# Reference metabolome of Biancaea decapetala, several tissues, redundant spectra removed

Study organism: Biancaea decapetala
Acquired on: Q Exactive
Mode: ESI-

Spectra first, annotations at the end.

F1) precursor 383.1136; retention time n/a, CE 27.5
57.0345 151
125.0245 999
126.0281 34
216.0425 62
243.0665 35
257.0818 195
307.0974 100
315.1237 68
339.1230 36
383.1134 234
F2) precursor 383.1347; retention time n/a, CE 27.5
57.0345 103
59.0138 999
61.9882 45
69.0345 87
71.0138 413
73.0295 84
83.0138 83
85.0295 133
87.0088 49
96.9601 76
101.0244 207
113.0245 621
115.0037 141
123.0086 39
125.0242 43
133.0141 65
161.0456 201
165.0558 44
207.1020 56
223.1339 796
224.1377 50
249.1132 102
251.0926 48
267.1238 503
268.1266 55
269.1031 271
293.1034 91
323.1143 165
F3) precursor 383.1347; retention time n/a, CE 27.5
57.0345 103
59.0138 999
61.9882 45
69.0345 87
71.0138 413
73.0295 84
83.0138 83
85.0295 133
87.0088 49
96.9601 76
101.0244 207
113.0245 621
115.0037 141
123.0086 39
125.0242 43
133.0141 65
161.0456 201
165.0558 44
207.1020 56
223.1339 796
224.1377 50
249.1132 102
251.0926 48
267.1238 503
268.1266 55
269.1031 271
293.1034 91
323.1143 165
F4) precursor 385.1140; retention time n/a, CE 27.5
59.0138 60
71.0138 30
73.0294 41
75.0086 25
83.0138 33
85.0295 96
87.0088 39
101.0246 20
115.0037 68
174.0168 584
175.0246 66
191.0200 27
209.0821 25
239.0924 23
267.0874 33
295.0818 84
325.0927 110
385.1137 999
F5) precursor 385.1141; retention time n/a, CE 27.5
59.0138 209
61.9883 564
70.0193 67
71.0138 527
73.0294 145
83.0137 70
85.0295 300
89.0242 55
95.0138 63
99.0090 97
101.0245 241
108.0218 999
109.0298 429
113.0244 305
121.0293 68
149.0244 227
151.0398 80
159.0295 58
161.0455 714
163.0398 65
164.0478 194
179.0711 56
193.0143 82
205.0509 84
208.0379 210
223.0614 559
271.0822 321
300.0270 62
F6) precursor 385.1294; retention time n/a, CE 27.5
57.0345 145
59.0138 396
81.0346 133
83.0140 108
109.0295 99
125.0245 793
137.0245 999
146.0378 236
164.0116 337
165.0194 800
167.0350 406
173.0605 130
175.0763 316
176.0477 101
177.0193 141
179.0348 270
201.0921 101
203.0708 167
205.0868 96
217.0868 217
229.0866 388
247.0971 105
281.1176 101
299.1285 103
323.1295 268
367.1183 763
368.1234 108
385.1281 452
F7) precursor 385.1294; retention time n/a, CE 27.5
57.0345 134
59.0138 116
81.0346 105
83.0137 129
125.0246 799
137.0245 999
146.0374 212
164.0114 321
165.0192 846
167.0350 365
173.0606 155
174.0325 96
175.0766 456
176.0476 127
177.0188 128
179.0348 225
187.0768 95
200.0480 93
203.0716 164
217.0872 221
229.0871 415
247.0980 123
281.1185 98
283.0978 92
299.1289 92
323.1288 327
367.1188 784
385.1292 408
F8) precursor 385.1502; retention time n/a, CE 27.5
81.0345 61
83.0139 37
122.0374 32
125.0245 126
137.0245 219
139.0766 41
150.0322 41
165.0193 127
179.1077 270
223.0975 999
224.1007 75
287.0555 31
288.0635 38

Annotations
F1 (383.1136): Likely formula C21H20O7 ([M-H]-, ion C21H19O7-).
Peak formulas, by exact mass: 383.1134: C21H19O7- (precursor); 307.0974: C19H15O4- loss of C2H4O3; 257.0818: C15H13O4-; 125.0245: C6H5O3-; 57.0345: C3H5O-
Possible structures for C21H20O7 [M-H]- (probability): COC(=O)CC(c1ccc(-c2ccc(OC)cc2)o1)c1c(O)cc(C)oc1=O (in silico), p=11%; Cc1cc(O)c(CC(Cc2c(O)cc(C)oc2=O)c2ccc(O)cc2)c(=O)o1, p=7%; Cc1cc(O)cc2oc3c(c(=O)c12)C(C)(Cc1cc(O)cc(=O)o1)CC(O)C3, p=5%; COC(=O)CC(c1ccc(-c2ccc(OC)cc2)o1)c1oc(C)cc(=O)c1O (in silico), p=3%; other, p=74%
F2 (383.1347): Precursor ion composition C18H23O9-; no structure assigned.
Peak formulas, by exact mass: 323.1143: C16H19O7- loss of C2H4O2; 293.1034: C15H17O6- loss of C3H6O3; 269.1031: C13H17O6-; 267.1238: C14H19O5-; 251.0926: C13H15O5-; 249.1132: C14H17O4-; 223.1339: C13H19O3-; 165.0558: C9H9O3-; 161.0456: C6H9O5-; 133.0141: C4H5O5-; 125.0242: C6H5O3-; 115.0037: C4H3O4-; 113.0245: C5H5O3-; 101.0244: C4H5O3-; 87.0088: C3H3O3-; 85.0295: C4H5O2-; 83.0138: C4H3O2-; 73.0295: C3H5O2-; 71.0138: C3H3O2-; 69.0345: C4H5O-; 59.0138: C2H3O2-; 57.0345: C3H5O-
F3 (383.1347): Level 4: C18H23O9-.
Peak formulas, by exact mass: 323.1143: C16H19O7- loss of C2H4O2; 293.1034: C15H17O6- loss of C3H6O3; 269.1031: C13H17O6-; 267.1238: C14H19O5-; 251.0926: C13H15O5-; 249.1132: C14H17O4-; 223.1339: C13H19O3-; 165.0558: C9H9O3-; 161.0456: C6H9O5-; 133.0141: C4H5O5-; 125.0242: C6H5O3-; 115.0037: C4H3O4-; 113.0245: C5H5O3-; 101.0244: C4H5O3-; 87.0088: C3H3O3-; 85.0295: C4H5O2-; 83.0138: C4H3O2-; 73.0295: C3H5O2-; 71.0138: C3H3O2-; 69.0345: C4H5O-; 59.0138: C2H3O2-; 57.0345: C3H5O-
F4 (385.1140): Ion formula C17H21O10-; adduct and structure open.
Peak formulas, by exact mass: 385.1137: C17H21O10- (precursor); 325.0927: C15H17O8- loss of C2H4O2; 267.0874: C13H15O6-; 209.0821: C11H13O4-; 191.0200: C6H7O7-; 175.0246: C6H7O6-; 174.0168: C6H6O6-•; 115.0037: C4H3O4-; 87.0088: C3H3O3-; 85.0295: C4H5O2-; 83.0138: C4H3O2-; 75.0086: C2H3O3-; 73.0294: C3H5O2-; 71.0138: C3H3O2-; 59.0138: C2H3O2-
F5 (385.1141): Ion formula C17H21O10-; adduct and structure open.
Peak formulas, by exact mass: 271.0822: C12H15O7-; 223.0614: C11H11O5-; 208.0379: C10H8O5-•; 205.0509: C11H9O4-; 193.0143: C9H5O5-; 179.0711: C10H11O3-; 164.0478: C9H8O3-•; 163.0398: C9H7O3-; 161.0455: C6H9O5-; 159.0295: C6H7O5-; 151.0398: C8H7O3-; 149.0244: C8H5O3-; 121.0293: C7H5O2-; 113.0244: C5H5O3-; 109.0298: C6H5O2-; 108.0218: C6H4O2-•; 101.0245: C4H5O3-; 99.0090: C4H3O3-; 95.0138: C5H3O2-; 89.0242: C3H5O3-; 85.0295: C4H5O2-; 83.0137: C4H3O2-; 73.0294: C3H5O2-; 71.0138: C3H3O2-; 59.0138: C2H3O2-
F6 (385.1294): Likely formula C21H22O7 ([M-H]-, ion C21H21O7-).
Peak formulas, by exact mass: 385.1281: C21H21O7- (precursor); 367.1183: C21H19O6- loss of H2O; 323.1295: C20H19O4- loss of CH2O3; 299.1285: C18H19O4- loss of C3H2O3; 247.0971: C14H15O4-; 229.0866: C14H13O3-; 217.0868: C13H13O3-; 205.0868: C12H13O3-; 203.0708: C12H11O3-; 201.0921: C13H13O2-; 179.0348: C9H7O4-; 177.0193: C9H5O4-; 176.0477: C10H8O3-•; 175.0763: C11H11O2-; 173.0605: C11H9O2-; 167.0350: C8H7O4-; 165.0194: C8H5O4-; 146.0378: C9H6O2-•; 137.0245: C7H5O3-; 125.0245: C6H5O3-; 109.0295: C6H5O2-; 83.0140: C4H3O2-; 81.0346: C5H5O-; 59.0138: C2H3O2-; 57.0345: C3H5O-
F7 (385.1294): Likely formula C21H22O7 ([M-H]-, ion C21H21O7-).
Peak formulas, by exact mass: 385.1292: C21H21O7- (precursor); 367.1188: C21H19O6- loss of H2O; 323.1288: C20H19O4- loss of CH2O3; 299.1289: C18H19O4- loss of C3H2O3; 283.0978: C17H15O4-; 281.1185: C18H17O3-; 247.0980: C14H15O4-; 229.0871: C14H13O3-; 217.0872: C13H13O3-; 203.0716: C12H11O3-; 187.0768: C12H11O2-; 179.0348: C9H7O4-; 177.0188: C9H5O4-; 176.0476: C10H8O3-•; 175.0766: C11H11O2-; 173.0606: C11H9O2-; 167.0350: C8H7O4-; 165.0192: C8H5O4-; 146.0374: C9H6O2-•; 137.0245: C7H5O3-; 125.0246: C6H5O3-; 83.0137: C4H3O2-; 81.0346: C5H5O-; 59.0138: C2H3O2-; 57.0345: C3H5O-
F8 (385.1502): Likely formula C18H26O9 ([M-H]-, ion C18H25O9-). Class: Organooxygen compounds.
Peak formulas, by exact mass: 223.0975: C12H15O4-; 179.1077: C11H15O2-; 165.0193: C8H5O4-; 139.0766: C8H11O2-; 137.0245: C7H5O3-; 125.0245: C6H5O3-; 81.0345: C5H5O-
